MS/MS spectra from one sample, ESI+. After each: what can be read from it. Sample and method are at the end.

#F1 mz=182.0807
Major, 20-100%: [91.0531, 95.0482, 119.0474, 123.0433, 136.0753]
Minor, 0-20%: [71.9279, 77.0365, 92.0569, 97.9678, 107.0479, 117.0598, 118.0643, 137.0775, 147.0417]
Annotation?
C9H11NO3, seen as [M+H]+. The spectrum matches Tyrosine, NC(Cc1ccc(O)cc1)C(=O)O (MSI level 2). A positional isomer or stereoisomer could give the same spectrum. tR 0.3 min.
Peaks: 136.0753 C8H10NO+ tyrosine immonium; 123.0433 C7H7O2+ (loss of C2H5NO); 119.0474 C8H7O+ (loss of CH5NO2); 107.0479 C7H7O+ hydroxybenzyl; 95.0482 C6H7O+ (loss of C3H5NO2); 91.0531 C7H7+ benzyl/tropylium

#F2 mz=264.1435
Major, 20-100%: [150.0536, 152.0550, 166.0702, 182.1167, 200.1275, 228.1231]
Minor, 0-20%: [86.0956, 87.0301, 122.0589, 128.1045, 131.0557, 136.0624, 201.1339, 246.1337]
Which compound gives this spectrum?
Ion C11H22NO6+, likely [M+H]+ of C11H21NO6; structure open. (p = 0.94). tR 0.4 min.
Structure candidates for C11H21NO6 [M+H]+, most likely first: 0.12 CC(C)CC(NCC(=O)C(O)C(O)CO)C(=O)O; 0.11 CC(C)CC(NCC1(O)OCC(O)C1O)C(=O)O (in silico); 0.77 other
Peaks: 246.1337 C11H20NO5+ (loss of H2O); 228.1231 C11H18NO4+ (loss of 2 H2O); 200.1275 C10H18NO3+ (loss of CH2O2 + H2O); 182.1167 C10H16NO2+ (loss of CH6O4); 166.0702 C5H12NO5+ (loss of C6H10O); 152.0550 C4H10NO5+ (loss of C7H12O); 150.0536 C8H8NO2+ (loss of C3H14O4); 122.0589 C7H8NO+ (loss of C4H14O5); 86.0956 C5H12N+ (loss of C6H10O6)

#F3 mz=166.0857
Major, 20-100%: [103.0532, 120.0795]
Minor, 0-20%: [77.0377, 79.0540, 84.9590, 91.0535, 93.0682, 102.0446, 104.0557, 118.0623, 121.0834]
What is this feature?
[M+H]+, C9H11NO2, c1cccc(CC(N)C(=O)O)c1, Phenylalanine [level 2]. tR 0.5 min.
Peaks: 120.0795 C8H10N+ phenylalanine immonium; 103.0532 C8H7+ (loss of CH5NO2); 93.0682 C7H9+ (loss of C2H3NO2); 91.0535 C7H7+ benzyl/tropylium; 79.0540 C6H7+ (loss of C3H5NO2)

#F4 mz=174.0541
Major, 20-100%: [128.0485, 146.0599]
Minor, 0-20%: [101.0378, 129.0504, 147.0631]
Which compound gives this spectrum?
Ion formula C10H8NO2+; adduct and structure open. Likely class: Indoles and derivatives. (p = 1.00). tR 1.4 min.
Structure candidates for C10H9NO3 [M+H-H2O]+, most likely first: 0.30 (2-oxo-2,3-dihydro-1H-indol-3-yl)acetic acid, O=C(O)CC1C(O)=Nc2ccccc21; 0.70 other
Peaks: 146.0599 C9H8NO+ (loss of CO); 128.0485 C9H6N+ (loss of CH2O2)

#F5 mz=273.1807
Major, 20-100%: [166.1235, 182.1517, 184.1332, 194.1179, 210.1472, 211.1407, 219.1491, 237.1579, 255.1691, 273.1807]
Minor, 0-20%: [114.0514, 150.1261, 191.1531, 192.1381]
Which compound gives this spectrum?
Tentative composition C13H25N2O4+. (p = 0.74). tR 2.8 min.
Peaks: 273.1807 precursor; 255.1691 C13H23N2O3+ (loss of H2O); 237.1579 C13H21N2O2+ (loss of 2 H2O); 219.1491 C13H19N2O+ (loss of 3 H2O); 210.1472 C12H20NO2+ (loss of CH5NO2); 192.1381 C12H18NO+ (loss of CH7NO3); 191.1531 C12H19N2+ (loss of CH6O4); 184.1332 C10H18NO2+ (loss of C3H7NO2); 182.1517 C11H20NO+ (loss of C2H5NO3); 150.1261 C10H16N+ (loss of C3H9NO4)

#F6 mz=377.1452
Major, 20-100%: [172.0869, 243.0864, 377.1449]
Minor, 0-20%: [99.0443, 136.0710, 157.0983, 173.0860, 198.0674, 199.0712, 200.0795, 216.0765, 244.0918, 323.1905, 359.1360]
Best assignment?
Formula C17H20N4O6, ion [M+H]+. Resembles Riboflavin (Cc1cc2nc3c(O)nc(=O)nc-3n(CC(O)C(O)C(O)CO)c2cc1C) but not peak for peak; possibly an isomer. tR 2.9 min.
Peaks: 377.1449 precursor; 200.0795 C11H10N3O+ (loss of C6H11NO5); 99.0443 C5H7O2+

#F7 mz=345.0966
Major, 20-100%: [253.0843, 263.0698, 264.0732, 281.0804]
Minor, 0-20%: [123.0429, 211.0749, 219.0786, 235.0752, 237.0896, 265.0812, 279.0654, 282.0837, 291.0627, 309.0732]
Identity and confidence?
Ion C18H17O7+, likely [M+H]+ of C18H16O7; structure open. (p = 0.99). tR 3.0 min.
Peaks: 309.0732 C18H13O5+ (loss of 2 H2O); 291.0627 C18H11O4+ (loss of 3 H2O); 281.0804 C17H13O4+ (loss of CH2O2 + H2O); 263.0698 C17H11O3+ (loss of CH6O4); 253.0843 C16H13O3+ (loss of C2H4O4); 237.0896 C16H13O2+ (loss of C2H4O5); 235.0752 C16H11O2+ (loss of C2H6O5); 219.0786 C16H11O+ (loss of C2H6O6); 211.0749 C14H11O2+ (loss of C4H6O5); 123.0429 C7H7O2+

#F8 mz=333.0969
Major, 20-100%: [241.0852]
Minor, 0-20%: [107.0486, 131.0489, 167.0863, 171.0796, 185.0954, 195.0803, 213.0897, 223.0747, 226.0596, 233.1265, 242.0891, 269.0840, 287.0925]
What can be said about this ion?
Ion C17H17O7+, likely [M+H]+ of C17H16O7; structure open. (p = 0.97). tR 3.0 min.
Peaks: 241.0852 C15H13O3+ (loss of C2H4O4); 223.0747 C15H11O2+ (loss of C2H6O5); 213.0897 C14H13O2+ (loss of C3H4O5); 195.0803 C14H11O+ (loss of C3H6O6); 185.0954 C13H13O+ (loss of C4H4O6); 171.0796 C12H11O+ (loss of C5H6O6); 131.0489 C9H7O+; 107.0486 C7H7O+

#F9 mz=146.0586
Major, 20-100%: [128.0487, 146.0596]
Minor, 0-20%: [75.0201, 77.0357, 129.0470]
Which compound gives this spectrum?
Ion formula C9H8NO+; adduct and structure open. (p = 0.92). tR 3.0 min.
Peaks: 146.0596 precursor; 128.0487 C9H6N+ (loss of H2O)

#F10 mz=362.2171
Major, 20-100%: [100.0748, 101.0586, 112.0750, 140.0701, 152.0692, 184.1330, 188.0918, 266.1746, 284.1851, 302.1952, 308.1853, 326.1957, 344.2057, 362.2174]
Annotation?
Ion C17H32NO7+, likely [M+H]+ of C17H31NO7; structure open. (p = 0.98). tR 3.0 min.
Peaks: 362.2174 precursor; 344.2057 C17H30NO6+ (loss of H2O); 326.1957 C17H28NO5+ (loss of 2 H2O); 308.1853 C17H26NO4+ (loss of 3 H2O); 302.1952 C15H28NO5+ (loss of C2H4O2); 284.1851 C15H26NO4+ (loss of C2H6O3); 266.1746 C15H24NO3+ (loss of C2H8O4); 188.0918 C8H14NO4+ (loss of C9H18O3); 184.1330 C10H18NO2+ (loss of C7H14O5); 152.0692 C8H10NO2+; 140.0701 C7H10NO2+; 112.0750 C6H10NO+; 101.0586 C5H9O2+; 100.0748 C5H10NO+

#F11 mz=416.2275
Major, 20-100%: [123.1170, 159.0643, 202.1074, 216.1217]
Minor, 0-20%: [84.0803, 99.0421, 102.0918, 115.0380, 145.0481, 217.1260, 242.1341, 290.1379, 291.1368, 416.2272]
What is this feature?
Ion C20H34NO8+, likely [M+H]+ of C20H33NO8; structure open. (p = 0.96). tR 3.0 min.
Structure candidates for C20H33NO8 [M+H]+, most likely first: 0.17 COC(=O)CCC(=O)OCCN1C(C)(C)CC(OC(=O)CCC(=O)O)CC1(C)C (in silico); 0.83 other
Peaks: 416.2272 precursor; 216.1217 C10H18NO4+; 202.1074 C9H16NO4+; 159.0643 C7H11O4+; 145.0481 C6H9O4+; 123.1170 C9H15+; 115.0380 C5H7O3+; 102.0918 C5H12NO+; 99.0421 C5H7O2+; 84.0803 C5H10N+

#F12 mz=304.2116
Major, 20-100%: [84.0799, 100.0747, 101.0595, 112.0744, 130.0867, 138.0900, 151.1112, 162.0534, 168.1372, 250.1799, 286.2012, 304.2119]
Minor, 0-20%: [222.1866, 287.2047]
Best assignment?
Ion C15H30NO5+, likely [M+H]+ of C15H29NO5; structure open. Likely class: Fatty Acyls. (p = 0.99). tR 3.0 min.
Structure candidates for C15H29NO5 [M+H]+, most likely first: 0.11 O=C(O)CCCCCCCC(O)CNCCCCC(=O)O (in silico); 0.89 other
Peaks: 304.2119 precursor; 286.2012 C15H28NO4+ (loss of H2O); 250.1799 C15H24NO2+ (loss of 3 H2O); 168.1372 C10H18NO+ (loss of C5H12O4); 151.1112 C10H15O+ (loss of C5H15NO4); 138.0900 C8H12NO+ (loss of C7H18O4); 112.0744 C6H10NO+ (loss of C9H20O4); 101.0595 C5H9O2+; 100.0747 C5H10NO+; 84.0799 C5H10N+

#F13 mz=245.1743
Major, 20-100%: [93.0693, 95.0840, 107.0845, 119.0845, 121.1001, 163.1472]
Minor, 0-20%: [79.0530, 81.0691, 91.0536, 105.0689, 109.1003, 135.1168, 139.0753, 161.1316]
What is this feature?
Ion C13H25O4+, likely [M+H]+ of C13H24O4; structure open. (p = 0.95). tR 3.3 min.
Peaks: 163.1472 C12H19+ (loss of CH6O4); 161.1316 C12H17+ (loss of CH8O4); 135.1168 C10H15+ (loss of C3H10O4); 121.1001 C9H13+ (loss of C4H12O4); 119.0845 C9H11+ (loss of C4H14O4); 109.1003 C8H13+ (loss of C5H12O4); 107.0845 C8H11+ (loss of C5H14O4); 105.0689 C8H9+ (loss of C5H16O4); 95.0840 C7H11+ (loss of C6H14O4); 93.0693 C7H9+ (loss of C6H16O4); 91.0536 C7H7+ (loss of C6H18O4); 81.0691 C6H9+ (loss of C7H16O4); 79.0530 C6H7+ (loss of C7H18O4)

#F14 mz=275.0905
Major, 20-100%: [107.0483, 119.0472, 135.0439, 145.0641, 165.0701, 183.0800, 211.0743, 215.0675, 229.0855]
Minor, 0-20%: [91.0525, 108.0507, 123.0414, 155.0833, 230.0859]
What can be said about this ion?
Ion C15H15O5+, likely [M+H]+ of C15H14O5; structure open. (p = 0.97). tR 3.3 min.
Structure candidates for C15H14O5 [M+H]+, most likely first: 0.06 O=C(O)C(Cc1ccc(O)cc1)c1cc(O)cc(O)c1 (in silico); 0.03 3-(2,4-dihydroxyphenyl)-2-(4-hydroxyphenyl)propanoic acid, O=C(O)C(Cc1ccc(O)cc1O)c1ccc(O)cc1; 0.03 O=C(O)C(Cc1cccc(O)c1)c1cc(O)cc(O)c1 (in silico); 0.88 other
Peaks: 229.0855 C14H13O3+ (loss of CH2O2); 215.0675 C13H11O3+ (loss of C2H4O2); 211.0743 C14H11O2+ (loss of CH2O2 + H2O); 183.0800 C13H11O+ (loss of C2H4O4); 155.0833 C12H11+ (loss of C3H4O5); 145.0641 C10H9O+ (loss of C5H6O4); 135.0439 C8H7O2+ (loss of C7H8O3); 119.0472 C8H7O+ (loss of C7H8O4); 107.0483 C7H7O+ (loss of C8H8O4); 91.0525 C7H7+ (loss of C8H8O5)

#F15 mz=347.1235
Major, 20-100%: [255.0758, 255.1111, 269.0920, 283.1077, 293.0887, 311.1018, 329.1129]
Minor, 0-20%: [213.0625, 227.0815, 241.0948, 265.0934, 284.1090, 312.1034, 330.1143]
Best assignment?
Ion C17H19N2O6+, likely [M+H]+ of C17H18N2O6; structure open. (p = 0.92). tR 3.5 min.
Peaks: 329.1129 C17H17N2O5+ (loss of H2O); 311.1018 C17H15N2O4+ (loss of 2 H2O); 293.0887 C17H13N2O3+ (loss of 3 H2O); 283.1077 C16H15N2O3+ (loss of CH2O2 + H2O); 269.0920 C15H13N2O3+ (loss of C2H6O3); 255.1111 C15H15N2O2+ (loss of C2H4O4); 255.0758 C14H11N2O3+ (loss of C3H8O3); 241.0948 C14H13N2O2+ (loss of C3H6O4); 227.0815 C13H11N2O2+ (loss of C4H8O4); 213.0625 C9H11NO5+•

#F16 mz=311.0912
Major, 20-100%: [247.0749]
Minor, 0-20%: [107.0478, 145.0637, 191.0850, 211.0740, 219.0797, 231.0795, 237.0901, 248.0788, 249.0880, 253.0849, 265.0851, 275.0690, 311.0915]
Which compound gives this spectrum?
Ion C18H15O5+, likely [M+H]+ of C18H14O5; structure open. (p = 0.88). tR 3.5 min.
Peaks: 311.0915 precursor; 275.0690 C18H11O3+ (loss of 2 H2O); 265.0851 C17H13O3+ (loss of CH2O2); 253.0849 C16H13O3+ (loss of C2H2O2); 249.0880 C17H13O2+ (loss of CH2O3); 247.0749 C17H11O2+ (loss of CH2O2 + H2O); 237.0901 C16H13O2+ (loss of C2H2O3); 231.0795 C17H11O+ (loss of CH4O4); 219.0797 C16H11O+ (loss of C2H4O4); 211.0740 C14H11O2+ (loss of C4H4O3); 191.0850 C15H11+ (loss of C3H4O5); 145.0637 C10H9O+ (loss of C8H6O4); 107.0478 C7H7O+

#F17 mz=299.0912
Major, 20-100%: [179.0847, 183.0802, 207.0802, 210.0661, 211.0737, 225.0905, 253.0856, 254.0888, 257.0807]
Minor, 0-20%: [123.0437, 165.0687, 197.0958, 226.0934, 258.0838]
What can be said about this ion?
Ion formula C17H15O5+; adduct and structure open. (p = 1.00). tR 3.5 min.
Peaks: 257.0807 C15H13O4+ (loss of C2H2O); 253.0856 C16H13O3+ (loss of CH2O2); 225.0905 C15H13O2+ (loss of C2H2O3); 211.0737 C14H11O2+ (loss of C3H4O3); 210.0661 C14H10O2+•; 207.0802 C15H11O+ (loss of C2H4O4); 197.0958 C14H13O+ (loss of C3H2O4); 183.0802 C13H11O+ (loss of C4H4O4); 179.0847 C14H11+ (loss of C3H4O5); 165.0687 C13H9+ (loss of C4H6O5); 123.0437 C7H7O2+ (loss of C10H8O3)

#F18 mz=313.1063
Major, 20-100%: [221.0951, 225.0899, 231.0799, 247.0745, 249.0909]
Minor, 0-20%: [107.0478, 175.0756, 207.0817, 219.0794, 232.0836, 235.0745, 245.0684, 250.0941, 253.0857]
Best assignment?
Ion C18H17O5+, likely [M+H]+ of C18H16O5; structure open. (p = 0.90). tR 3.6 min.
Peaks: 253.0857 C16H13O3+ (loss of C2H4O2); 249.0909 C17H13O2+ (loss of CH2O2 + H2O); 247.0745 C17H11O2+ (loss of CH6O3); 235.0745 C16H11O2+ (loss of C2H6O3); 231.0799 C17H11O+ (loss of CH6O4); 225.0899 C15H13O2+ (loss of C3H4O3); 221.0951 C16H13O+ (loss of C2H4O4); 219.0794 C16H11O+ (loss of C2H6O4); 107.0478 C7H7O+

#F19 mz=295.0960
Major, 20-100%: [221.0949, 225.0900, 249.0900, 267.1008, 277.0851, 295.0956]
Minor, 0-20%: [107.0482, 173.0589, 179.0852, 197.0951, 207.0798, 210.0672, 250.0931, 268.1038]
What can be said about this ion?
Ion formula C18H15O4+; adduct and structure open. (p = 1.00). tR 3.7 min.
Peaks: 295.0956 precursor; 277.0851 C18H13O3+ (loss of H2O); 267.1008 C17H15O3+ (loss of CO); 249.0900 C17H13O2+ (loss of CH2O2); 225.0900 C15H13O2+ (loss of C3H2O2); 221.0949 C16H13O+ (loss of C2H2O3); 210.0672 C14H10O2+•; 207.0798 C15H11O+ (loss of C3H4O3); 197.0951 C14H13O+ (loss of C4H2O3); 179.0852 C14H11+ (loss of C4H4O4); 173.0589 C11H9O2+ (loss of C7H6O2); 107.0482 C7H7O+ (loss of C11H8O3)

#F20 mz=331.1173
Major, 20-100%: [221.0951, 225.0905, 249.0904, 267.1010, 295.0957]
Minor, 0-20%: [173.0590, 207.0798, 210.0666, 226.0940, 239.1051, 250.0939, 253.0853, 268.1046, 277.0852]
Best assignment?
Ion C18H19O6+, likely [M+H]+ of C18H18O6; structure open. (p = 1.00). tR 3.7 min.
Peaks: 295.0957 C18H15O4+ (loss of 2 H2O); 277.0852 C18H13O3+ (loss of 3 H2O); 267.1010 C17H15O3+ (loss of CH2O2 + H2O); 253.0853 C16H13O3+ (loss of C2H6O3); 249.0904 C17H13O2+ (loss of CH6O4); 239.1051 C16H15O2+ (loss of C2H4O4); 225.0905 C15H13O2+ (loss of C3H6O4); 221.0951 C16H13O+ (loss of C2H6O5); 207.0798 C15H11O+ (loss of C3H8O5); 173.0590 C11H9O2+ (loss of C7H10O4)

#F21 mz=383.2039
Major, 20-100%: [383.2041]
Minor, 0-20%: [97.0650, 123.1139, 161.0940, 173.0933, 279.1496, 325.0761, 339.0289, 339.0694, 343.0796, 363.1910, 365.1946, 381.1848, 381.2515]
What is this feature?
No annotation. tR 3.8 min.

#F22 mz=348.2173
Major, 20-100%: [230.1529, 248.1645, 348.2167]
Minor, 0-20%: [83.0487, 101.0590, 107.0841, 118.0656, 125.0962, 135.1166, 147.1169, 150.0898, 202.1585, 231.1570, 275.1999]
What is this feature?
Ion formula C20H30NO4+; adduct and structure open. (p = 0.99). tR 3.8 min.
Peaks: 348.2167 precursor; 275.1999 C18H27O2+ (loss of C2H3NO2); 248.1645 C15H22NO2+ (loss of C5H8O2); 230.1529 C15H20NO+ (loss of C5H10O3); 202.1585 C14H20N+ (loss of C6H10O4); 150.0898 C9H12NO+ (loss of C11H18O3); 147.1169 C11H15+; 135.1166 C10H15+; 125.0962 C8H13O+; 107.0841 C8H11+; 101.0590 C5H9O2+; 83.0487 C5H7O+

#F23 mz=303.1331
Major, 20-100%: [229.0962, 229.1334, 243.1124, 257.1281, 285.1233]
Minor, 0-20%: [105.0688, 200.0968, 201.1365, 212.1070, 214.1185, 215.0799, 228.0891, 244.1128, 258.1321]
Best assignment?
Ion C16H19N2O4+, likely [M+H]+ of C16H18N2O4; structure open. (p = 0.96). tR 3.9 min.
Structure candidates for C16H18N2O4 [M+H]+, most likely first: 0.14 C=CC1=C(C)C(=O)NC1=CC1=C(C)C(CCC(=O)O)C(=O)N1; 0.13 C=CC1=C(C)C(=CC2=C(C)C(CCC(=O)O)C(=O)N2)NC1=O; 0.73 other
Peaks: 285.1233 C16H17N2O3+ (loss of H2O); 257.1281 C15H17N2O2+ (loss of CH2O2); 243.1124 C14H15N2O2+ (loss of C2H4O2); 229.1334 C14H17N2O+ (loss of C2H2O3); 229.0962 C13H13N2O2+ (loss of C3H6O2); 228.0891 C13H12N2O2+•; 215.0799 C12H11N2O2+ (loss of C4H8O2); 212.1070 C14H14NO+ (loss of C2H5NO3); 201.1365 C13H17N2+ (loss of C3H2O4); 105.0688 C8H9+ (loss of C8H10N2O4)

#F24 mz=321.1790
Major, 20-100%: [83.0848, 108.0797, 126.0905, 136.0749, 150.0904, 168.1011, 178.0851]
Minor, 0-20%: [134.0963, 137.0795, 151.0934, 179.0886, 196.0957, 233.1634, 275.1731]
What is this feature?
Ion C17H25N2O4+, likely [M+H]+ of C17H24N2O4; structure open. (p = 0.90). tR 4.0 min.
Peaks: 275.1731 C16H23N2O2+ (loss of CH2O2); 233.1634 C14H21N2O+ (loss of C3H4O3); 196.0957 C10H14NO3+ (loss of C7H11NO); 178.0851 C10H12NO2+ (loss of C7H13NO2); 168.1011 C9H14NO2+ (loss of C8H11NO2); 150.0904 C9H12NO+ (loss of C8H13NO3); 136.0749 C8H10NO+ (loss of C9H15NO3); 134.0963 C9H12N+ (loss of C8H13NO4); 126.0905 C7H12NO+ (loss of C10H13NO3); 108.0797 C7H10N+; 83.0848 C6H11+

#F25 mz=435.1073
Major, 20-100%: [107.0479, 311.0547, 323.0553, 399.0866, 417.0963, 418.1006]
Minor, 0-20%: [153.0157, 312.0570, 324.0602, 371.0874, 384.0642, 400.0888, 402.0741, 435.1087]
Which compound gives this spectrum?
Ion C24H19O8+, likely [M+H]+ of C24H18O8; structure open. (p = 0.94). tR 4.1 min.
Peaks: 435.1087 precursor; 417.0963 C24H17O7+ (loss of H2O); 371.0874 C23H15O5+ (loss of CH2O2 + H2O); 311.0547 C17H11O6+ (loss of C7H8O2); 107.0479 C7H7O+

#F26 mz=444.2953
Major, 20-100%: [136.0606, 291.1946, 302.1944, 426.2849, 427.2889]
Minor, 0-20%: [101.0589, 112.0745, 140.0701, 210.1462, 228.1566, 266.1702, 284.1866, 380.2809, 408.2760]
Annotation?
Tentative composition C23H42NO7+. (p = 0.61). tR 4.1 min.
Structure candidates for C23H41NO7 [M+H]+, most likely first: 0.07 3-amino-4-oxoicosane-1,3,20-tricarboxylic acid, NC(CCC(=O)O)(C(=O)O)C(=O)CCCCCCCCCCCCCCCCC(=O)O; 0.05 CCCCCCC(=O)CCCCCCC=CC(OC(C)=O)C(O)C(O)C(C)(N)C(=O)O; 0.88 other
Peaks: 426.2849 C23H40NO6+ (loss of H2O); 302.1944 C15H28NO5+ (loss of C8H14O2); 228.1566 C12H22NO3+; 210.1462 C12H20NO2+; 140.0701 C7H10NO2+; 136.0606 C4H10NO4+; 112.0745 C6H10NO+; 101.0589 C5H9O2+

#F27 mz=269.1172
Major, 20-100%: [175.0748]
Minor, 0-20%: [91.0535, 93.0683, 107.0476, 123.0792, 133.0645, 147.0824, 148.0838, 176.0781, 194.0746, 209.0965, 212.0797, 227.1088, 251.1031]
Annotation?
Ion formula C17H17O3+; adduct and structure open. (p = 1.00). tR 4.4 min.
Structure candidates for C17H18O4 [M+H-H2O]+, most likely first: 0.30 Diphenolic acid, CC(CCC(=O)O)(c1ccc(O)cc1)c1ccc(O)cc1; 0.70 other
Peaks: 251.1031 C17H15O2+ (loss of H2O); 175.0748 C11H11O2+ (loss of C6H6O); 133.0645 C9H9O+ (loss of C8H8O2); 123.0792 C8H11O+ (loss of C9H6O2); 107.0476 C7H7O+ (loss of C10H10O2); 93.0683 C7H9+ (loss of C10H8O3); 91.0535 C7H7+ (loss of C10H10O3)

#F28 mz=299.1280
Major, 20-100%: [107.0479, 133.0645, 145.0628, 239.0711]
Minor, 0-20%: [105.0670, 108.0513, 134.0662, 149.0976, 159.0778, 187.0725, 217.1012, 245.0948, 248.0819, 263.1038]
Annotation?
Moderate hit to Enterolactone, O=C1OCC(Cc2cccc(O)c2)C1Cc1cccc(O)c1; C18H18O4 as [M+H]+. The formula is firmer than the structure. tR 4.5 min.
Peaks: 263.1038 C18H15O2+ (loss of 2 H2O); 245.0948 C18H13O+ (loss of 3 H2O); 217.1012 C17H13+ (loss of CH6O4); 145.0628 C10H9O+ (loss of C8H10O3); 133.0645 C9H9O+ (loss of C9H10O3); 107.0479 C7H7O+ (loss of C11H12O3)

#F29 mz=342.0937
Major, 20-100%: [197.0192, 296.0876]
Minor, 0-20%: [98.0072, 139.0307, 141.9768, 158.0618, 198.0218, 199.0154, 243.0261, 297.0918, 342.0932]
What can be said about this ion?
Ion C14H20N3O3S2+, likely [M+H]+ of C14H19N3O3S2; structure open. (p = 0.95). tR 4.6 min.
Structure candidates for C14H19N3O3S2 [M+H]+, most likely first: 0.11 CCc1nc(C2=NC(C(=O)NC(C(=O)O)C(C)C)CS2)cs1 (in silico); 0.89 other
Peaks: 342.0932 precursor; 296.0876 C13H18N3OS2+ (loss of CH2O2); 199.0154 C7H7N2O3S+ (loss of C7H13NS); 197.0192 C8H9N2S2+ (loss of C6H11NO3); 158.0618 C7H12NOS+ (loss of C7H8N2O2S); 141.9768 C5H4NS2+

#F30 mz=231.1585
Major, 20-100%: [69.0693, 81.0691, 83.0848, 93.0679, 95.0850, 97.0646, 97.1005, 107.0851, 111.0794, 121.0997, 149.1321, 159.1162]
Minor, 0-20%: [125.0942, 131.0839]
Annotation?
Level 3: C12H22O4 | [M+H]+ | Dodecanedioic acid or isomer | O=C(O)CCCCCCCCCCC(=O)O Chain isomers are possible. tR 4.8 min.
Peaks: 159.1162 C12H15+ (loss of H8O4); 149.1321 C11H17+ (loss of CH6O4); 131.0839 C10H11+ (loss of C2H12O4); 125.0942 C8H13O+ (loss of C4H10O3); 121.0997 C9H13+ (loss of C3H10O4); 111.0794 C7H11O+ (loss of C5H12O3); 107.0851 C8H11+ (loss of C4H12O4); 97.1005 C7H13+ (loss of C5H10O4); 97.0646 C6H9O+ (loss of C6H14O3); 95.0850 C7H11+ (loss of C5H12O4); 83.0848 C6H11+ (loss of C6H12O4); 81.0691 C6H9+ (loss of C6H14O4); 69.0693 C5H9+ (loss of C7H14O4)

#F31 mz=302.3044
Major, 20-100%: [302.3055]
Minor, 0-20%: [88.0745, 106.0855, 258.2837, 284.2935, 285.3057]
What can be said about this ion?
Ion C18H40NO2+, likely [M+H]+ of C18H39NO2; structure open. (p = 0.95). tR 5.9 min.
Structure candidates for C18H39NO2 [M+H]+, most likely first: 0.42 2,2'-(Tetradecylimino)diethanol, CCCCCCCCCCCCCCN(CCO)CCO; 0.58 other
Peaks: 302.3055 precursor; 284.2935 C18H38NO+ (loss of H2O); 106.0855 C4H12NO2+ (loss of C14H28); 88.0745 C4H10NO+

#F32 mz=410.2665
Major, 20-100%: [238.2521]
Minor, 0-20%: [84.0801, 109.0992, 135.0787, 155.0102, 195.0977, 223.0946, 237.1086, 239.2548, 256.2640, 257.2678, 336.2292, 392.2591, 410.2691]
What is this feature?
[M+H]+ of LPE O-14:1, C19H40NO6P. (p = 0.92). tR 6.0 min.
Peaks: 336.2292 C16H35NO4P+ (loss of C3H6O2); 238.2521 C16H32N+ (loss of C3H9O6P); 155.0102 C3H8O5P+; 109.0992 C8H13+; 84.0801 C5H10N+

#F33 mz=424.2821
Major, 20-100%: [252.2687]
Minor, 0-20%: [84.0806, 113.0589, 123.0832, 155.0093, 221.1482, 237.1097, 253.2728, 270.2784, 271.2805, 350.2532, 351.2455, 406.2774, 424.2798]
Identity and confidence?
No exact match. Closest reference: LPE O-18:1 ([M+H]+ 466.3292), shifted by -42.0470 (-C3H6). (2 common, 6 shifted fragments) Likely C20H42NO6P, observed as [M+H]+. The link is tentative. tR 6.3 min.
Peaks: 424.2798 precursor; 270.2784 C17H36NO+ (loss of C3H7O5P); 252.2687 C17H34N+ (loss of C3H9O6P); 155.0093 C3H8O5P+; 84.0806 C5H10N+

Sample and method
Organism: Ceratotherium simum simum
Acquired on: maXis
Preparation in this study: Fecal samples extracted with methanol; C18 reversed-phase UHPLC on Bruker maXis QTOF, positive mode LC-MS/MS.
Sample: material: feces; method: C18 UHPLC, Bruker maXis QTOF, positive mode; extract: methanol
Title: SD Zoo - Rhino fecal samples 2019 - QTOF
